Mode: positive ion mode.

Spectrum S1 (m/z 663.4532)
439.2034:27[C26H32O4P+] 495.2656:100[C30H40O4P+] 551.3282:63[C34H48O4P+] 607.3905:36[C38H56O4P+] 663.4485:6[C42H64O4P+ precursor]
Annotation: Tris(2,4-di-tert-butylphenyl)phosphate, C42H63O4P, [M+H]+, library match (level 2). SMILES CC(C)(C)c1ccc(OP(=O)(Oc2ccc(C(C)(C)C)cc2C(C)(C)C)Oc2ccc(C(C)(C)C)cc2C(C)(C)C)c(C(C)(C)C)c1. Class: Organic acids and derivatives / Organic phosphoric acids and derivatives. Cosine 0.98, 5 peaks. Retention time: 8.4 min.

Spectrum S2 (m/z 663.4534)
439.2036:23[C26H32O4P+] 495.2657:100[C30H40O4P+] 551.3282:65[C34H48O4P+] 607.3912:36[C38H56O4P+] 663.4518:10[C42H64O4P+ precursor]
Annotation: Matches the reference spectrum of Tris(2,4-di-tert-butylphenyl)phosphate. Formula C42H63O4P, ion [M+H]+, structure CC(C)(C)c1ccc(OP(=O)(Oc2ccc(C(C)(C)C)cc2C(C)(C)C)Oc2ccc(C(C)(C)C)cc2C(C)(C)C)c(C(C)(C)C)c1. Compound class: Organic acids and derivatives > Organic phosphoric acids and derivatives. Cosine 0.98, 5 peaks. Retention time: 8.2 min.

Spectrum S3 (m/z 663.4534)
439.2030:20[C26H32O4P+] 495.2658:100[C30H40O4P+] 551.3282:69[C34H48O4P+] 607.3908:40[C38H56O4P+] 663.4540:11[C42H64O4P+ precursor]
Annotation: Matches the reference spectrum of Tris(2,4-di-tert-butylphenyl)phosphate. Formula C42H63O4P, ion [M+H]+, structure CC(C)(C)c1ccc(OP(=O)(Oc2ccc(C(C)(C)C)cc2C(C)(C)C)Oc2ccc(C(C)(C)C)cc2C(C)(C)C)c(C(C)(C)C)c1. Isomers are not excluded. Belongs to Organic phosphoric acids and derivatives. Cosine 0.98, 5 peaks. Retention time: 8.2 min.

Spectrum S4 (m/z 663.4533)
439.2036:23[C26H32O4P+] 495.2655:100[C30H40O4P+] 551.3285:68[C34H48O4P+] 607.3903:36[C38H56O4P+] 663.4510:8[C42H64O4P+ precursor]
Annotation: [M+H]+, C42H63O4P, CC(C)(C)c1ccc(OP(=O)(Oc2ccc(C(C)(C)C)cc2C(C)(C)C)Oc2ccc(C(C)(C)C)cc2C(C)(C)C)c(C(C)(C)C)c1, Tris(2,4-di-tert-butylphenyl)phosphate [level 2]. Compound class: Organic acids and derivatives / Organic phosphoric acids and derivatives. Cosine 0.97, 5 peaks. Retention time: 8.1 min.

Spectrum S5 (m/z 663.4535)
439.2028:24[C26H32O4P+] 495.2655:100[C30H40O4P+] 551.3282:62[C34H48O4P+] 607.3909:36[C38H56O4P+] 663.4528:9[C42H64O4P+ precursor]
Annotation: [M+H]+, C42H63O4P, CC(C)(C)c1ccc(OP(=O)(Oc2ccc(C(C)(C)C)cc2C(C)(C)C)Oc2ccc(C(C)(C)C)cc2C(C)(C)C)c(C(C)(C)C)c1, Tris(2,4-di-tert-butylphenyl)phosphate [level 2]. (Organic acids and derivatives > Organic phosphoric acids and derivatives). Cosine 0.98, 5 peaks. Retention time: 8.1 min.

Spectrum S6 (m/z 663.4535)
439.2028:25[C26H32O4P+] 495.2656:100[C30H40O4P+] 551.3284:59[C34H48O4P+] 607.3908:29[C38H56O4P+] 663.4539:7[C42H64O4P+ precursor]
Annotation: Neutral formula C42H63O4P ([M+H]+); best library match Tris(2,4-di-tert-butylphenyl)phosphate, SMILES CC(C)(C)c1ccc(OP(=O)(Oc2ccc(C(C)(C)C)cc2C(C)(C)C)Oc2ccc(C(C)(C)C)cc2C(C)(C)C)c(C(C)(C)C)c1. Compound class: Organic phosphoric acids and derivatives. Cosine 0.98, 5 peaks. Retention time: 8.0 min.

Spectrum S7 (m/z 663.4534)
383.1421:5[C22H24O4P+] 439.2036:22[C26H32O4P+] 495.2656:100[C30H40O4P+] 551.3281:67[C34H48O4P+] 607.3904:33[C38H56O4P+] 663.4534:9[C42H64O4P+ precursor]
Annotation: Neutral formula C42H63O4P ([M+H]+); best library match Tris(2,4-di-tert-butylphenyl)phosphate, SMILES CC(C)(C)c1cc(C(C)(C)C)ccc1OP(=O)(Oc1ccc(C(C)(C)C)cc1C(C)(C)C)Oc1ccc(C(C)(C)C)cc1C(C)(C)C. (Organic acids and derivatives / Organic phosphoric acids and derivatives). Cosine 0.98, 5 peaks. Retention time: 8.3 min.

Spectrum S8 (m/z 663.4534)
439.2032:21[C26H32O4P+] 495.2656:100[C30H40O4P+] 551.3281:74[C34H48O4P+] 607.3905:36[C38H56O4P+] 663.4529:11[C42H64O4P+ precursor]
Annotation: Neutral formula C42H63O4P ([M+H]+); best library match Tris(2,4-di-tert-butylphenyl)phosphate, SMILES CC(C)(C)c1ccc(OP(=O)(Oc2ccc(C(C)(C)C)cc2C(C)(C)C)Oc2ccc(C(C)(C)C)cc2C(C)(C)C)c(C(C)(C)C)c1. Compound class: Organic acids and derivatives / Organic phosphoric acids and derivatives. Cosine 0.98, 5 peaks. Retention time: 8.3 min.

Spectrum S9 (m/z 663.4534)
383.1396:5[C22H24O4P+] 439.2029:22[C26H32O4P+] 495.2656:100[C30H40O4P+] 551.3281:69[C34H48O4P+] 607.3908:38[C38H56O4P+] 663.4516:10[C42H64O4P+ precursor]
Annotation: [M+H]+, C42H63O4P, CC(C)(C)c1ccc(OP(=O)(Oc2ccc(C(C)(C)C)cc2C(C)(C)C)Oc2ccc(C(C)(C)C)cc2C(C)(C)C)c(C(C)(C)C)c1, Tris(2,4-di-tert-butylphenyl)phosphate [level 2]. (Organic acids and derivatives / Organic phosphoric acids and derivatives). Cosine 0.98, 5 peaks. Retention time: 8.3 min.

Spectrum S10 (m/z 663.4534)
439.2030:23[C26H32O4P+] 495.2654:100[C30H40O4P+] 551.3278:63[C34H48O4P+] 607.3906:38[C38H56O4P+] 663.4527:10[C42H64O4P+ precursor]
Annotation: Level 2: Tris(2,4-di-tert-butylphenyl)phosphate | C42H63O4P | [M+H]+ | CC(C)(C)c1ccc(OP(=O)(Oc2ccc(C(C)(C)C)cc2C(C)(C)C)Oc2ccc(C(C)(C)C)cc2C(C)(C)C)c(C(C)(C)C)c1. Belongs to Organic acids and derivatives / Organic phosphoric acids and derivatives. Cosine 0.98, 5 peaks. Retention time: 8.3 min.

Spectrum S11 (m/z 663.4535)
439.2027:23[C26H32O4P+] 495.2657:100[C30H40O4P+] 551.3281:62[C34H48O4P+] 607.3911:31[C38H56O4P+] 663.4537:8[C42H64O4P+ precursor]
Annotation: Tris(2,4-di-tert-butylphenyl)phosphate, C42H63O4P, [M+H]+, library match (level 2). SMILES CC(C)(C)c1cc(C(C)(C)C)ccc1OP(=O)(Oc1ccc(C(C)(C)C)cc1C(C)(C)C)Oc1ccc(C(C)(C)C)cc1C(C)(C)C. Class: Organic acids and derivatives / Organic phosphoric acids and derivatives. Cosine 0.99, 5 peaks. Retention time: 8.4 min.

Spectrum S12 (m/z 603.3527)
69.0341:4[C4H5O+] 97.0288:18[C5H5O2+] 115.0392:31[C5H7O3+] 157.0496:6[C7H9O4+] 157.1012:5[C12H13+] 175.0605:14[C7H11O5+] 195.1172:4[C15H15+] 251.1792:42[C19H23+] 269.1898:100[C19H25O+] 287.1993:14 443.2441:4[C26H35O6+] 461.2527:8[C26H37O7+] 603.3533:6[C34H51O9+ precursor]
Annotation: Ion C34H51O9+, likely [M+H]+ of C34H50O9; structure open. Class: Steroids and steroid derivatives. Retention time: 8.5 min.
Possible structures for C34H50O9 [M+H]+ (probability): C=C1CCC2(OC1)OC1CC3C4CC=C5CC(O)CC(OC6OCC(O)C(OC(C)=O)C6O)C5(C)C4CCC3(C)C1C2C (in silico), p=0.15; C=C1CCC2(OC1)OC1CC3C4CC=C5CC(OC6OCC(O)C(OC(C)=O)C6O)CC(O)C5(C)C4CCC3(C)C1C2C (in silico), p=0.05; not listed, p=0.80

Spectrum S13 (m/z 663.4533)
439.2027:23[C26H32O4P+] 495.2656:100[C30H40O4P+] 551.3281:68[C34H48O4P+] 607.3904:35[C38H56O4P+] 663.4496:8[C42H64O4P+ precursor]
Annotation: [M+H]+ of Tris(2,4-di-tert-butylphenyl)phosphate (C42H63O4P); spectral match. CC(C)(C)c1ccc(OP(=O)(Oc2ccc(C(C)(C)C)cc2C(C)(C)C)Oc2ccc(C(C)(C)C)cc2C(C)(C)C)c(C(C)(C)C)c1 Isomers are not excluded. Belongs to Organic acids and derivatives > Organic phosphoric acids and derivatives. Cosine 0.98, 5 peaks. Retention time: 8.4 min.

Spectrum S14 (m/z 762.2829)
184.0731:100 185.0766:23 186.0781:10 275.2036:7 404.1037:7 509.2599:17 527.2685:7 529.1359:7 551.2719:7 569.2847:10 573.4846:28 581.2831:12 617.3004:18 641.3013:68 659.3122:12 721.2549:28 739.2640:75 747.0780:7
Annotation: Unassigned. Retention time: 8.4 min.

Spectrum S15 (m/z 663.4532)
383.1396:4[C22H24O4P+] 439.2028:25[C26H32O4P+] 495.2655:100[C30H40O4P+] 551.3280:72[C34H48O4P+] 607.3905:37[C38H56O4P+] 663.4527:9[C42H64O4P+ precursor]
Annotation: Level 2: Tris(2,4-di-tert-butylphenyl)phosphate | C42H63O4P | [M+H]+ | CC(C)(C)c1cc(C(C)(C)C)ccc1OP(=O)(Oc1ccc(C(C)(C)C)cc1C(C)(C)C)Oc1ccc(C(C)(C)C)cc1C(C)(C)C. (Organic acids and derivatives > Organic phosphoric acids and derivatives). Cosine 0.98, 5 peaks. Retention time: 8.3 min.

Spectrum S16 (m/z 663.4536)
439.2031:27[C26H32O4P+] 495.2657:100[C30H40O4P+] 551.3279:56[C34H48O4P+] 607.3912:27[C38H56O4P+] 663.4514:7[C42H64O4P+ precursor]
Annotation: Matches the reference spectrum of Tris(2,4-di-tert-butylphenyl)phosphate. Formula C42H63O4P, ion [M+H]+, structure CC(C)(C)c1ccc(OP(=O)(Oc2ccc(C(C)(C)C)cc2C(C)(C)C)Oc2ccc(C(C)(C)C)cc2C(C)(C)C)c(C(C)(C)C)c1. (Organic acids and derivatives / Organic phosphoric acids and derivatives). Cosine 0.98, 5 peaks. Retention time: 8.0 min.

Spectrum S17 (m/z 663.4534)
439.2025:22[C26H32O4P+] 495.2655:100[C30H40O4P+] 551.3282:72[C34H48O4P+] 607.3903:37[C38H56O4P+] 663.4520:9[C42H64O4P+ precursor]
Annotation: Tris(2,4-di-tert-butylphenyl)phosphate, C42H63O4P, [M+H]+, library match (level 2). SMILES CC(C)(C)c1ccc(OP(=O)(Oc2ccc(C(C)(C)C)cc2C(C)(C)C)Oc2ccc(C(C)(C)C)cc2C(C)(C)C)c(C(C)(C)C)c1. Class: Organic acids and derivatives > Organic phosphoric acids and derivatives. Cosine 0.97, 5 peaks. Retention time: 8.1 min.

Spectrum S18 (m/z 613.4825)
67.0550:8[C5H7+] 81.0704:16[C6H9+] 95.0860:19[C7H11+] 107.0858:9[C8H11+] 109.1016:14[C8H13+] 121.1012:12[C9H13+] 123.1170:9[C9H15+] 133.1011:10[C10H13+] 135.1168:11[C10H15+] 147.1170:8[C11H15+] 161.1326:10[C12H17+] 259.2053:11[C18H27O+] 261.2214:15[C18H29O+] 333.2426:9[C21H33O3+] 335.2581:23[C21H35O3+] 337.2736:15[C21H37O3+] 595.4730:14[C39H63O4+] 613.4824:100[C39H65O5+ precursor]
Annotation: Ion formula C39H65O5+; adduct and structure open. Class: Glycerolipids. Retention time: 8.4 min.

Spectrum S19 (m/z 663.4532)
383.1395:5[C22H24O4P+] 439.2032:27[C26H32O4P+] 495.2657:100[C30H40O4P+] 551.3282:59[C34H48O4P+] 607.3911:30[C38H56O4P+] 663.4514:7[C42H64O4P+ precursor]
Annotation: [M+H]+ of Tris(2,4-di-tert-butylphenyl)phosphate (C42H63O4P); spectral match. CC(C)(C)c1ccc(OP(=O)(Oc2ccc(C(C)(C)C)cc2C(C)(C)C)Oc2ccc(C(C)(C)C)cc2C(C)(C)C)c(C(C)(C)C)c1. Class: Organic phosphoric acids and derivatives. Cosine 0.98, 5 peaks. Retention time: 8.0 min.

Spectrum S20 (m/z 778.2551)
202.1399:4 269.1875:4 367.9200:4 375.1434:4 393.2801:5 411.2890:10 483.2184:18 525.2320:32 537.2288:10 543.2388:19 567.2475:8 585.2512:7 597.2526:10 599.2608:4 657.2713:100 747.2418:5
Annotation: Unknown. Retention time: 8.5 min.

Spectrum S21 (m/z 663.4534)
383.1408:4[C22H24O4P+] 439.2031:26[C26H32O4P+] 495.2657:100[C30H40O4P+] 551.3283:68[C34H48O4P+] 607.3914:39[C38H56O4P+] 663.4536:11[C42H64O4P+ precursor]
Annotation: [M+H]+ of Tris(2,4-di-tert-butylphenyl)phosphate (C42H63O4P); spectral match. CC(C)(C)c1ccc(OP(=O)(Oc2ccc(C(C)(C)C)cc2C(C)(C)C)Oc2ccc(C(C)(C)C)cc2C(C)(C)C)c(C(C)(C)C)c1. Belongs to Organic phosphoric acids and derivatives. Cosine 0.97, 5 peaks. Retention time: 8.2 min.

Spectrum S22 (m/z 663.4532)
439.2026:24[C26H32O4P+] 495.2654:100[C30H40O4P+] 551.3278:73[C34H48O4P+] 607.3904:40[C38H56O4P+] 663.4539:11[C42H64O4P+ precursor]
Annotation: Tris(2,4-di-tert-butylphenyl)phosphate, C42H63O4P, [M+H]+, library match (level 2). SMILES c1c(C(C)(C)C)ccc(OP(=O)(Oc2ccc(C(C)(C)C)cc2C(C)(C)C)Oc2ccc(C(C)(C)C)cc2C(C)(C)C)c1C(C)(C)C. Compound class: Organic acids and derivatives > Organic phosphoric acids and derivatives. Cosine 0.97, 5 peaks. Retention time: 8.2 min.

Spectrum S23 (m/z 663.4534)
439.2031:25[C26H32O4P+] 495.2654:100[C30H40O4P+] 551.3278:69[C34H48O4P+] 607.3906:39[C38H56O4P+] 663.4510:11[C42H64O4P+ precursor]
Annotation: Neutral formula C42H63O4P ([M+H]+); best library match Tris(2,4-di-tert-butylphenyl)phosphate, SMILES CC(C)(C)c1ccc(OP(=O)(Oc2ccc(C(C)(C)C)cc2C(C)(C)C)Oc2ccc(C(C)(C)C)cc2C(C)(C)C)c(C(C)(C)C)c1. Class: Organic acids and derivatives / Organic phosphoric acids and derivatives. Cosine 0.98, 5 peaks. Retention time: 8.2 min.

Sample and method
Source: Cissus rotundifolia
Mass spectrometer: Orbitrap Fusion
Material: leaf
Setting: botanical garden, adult live plants
Dataset: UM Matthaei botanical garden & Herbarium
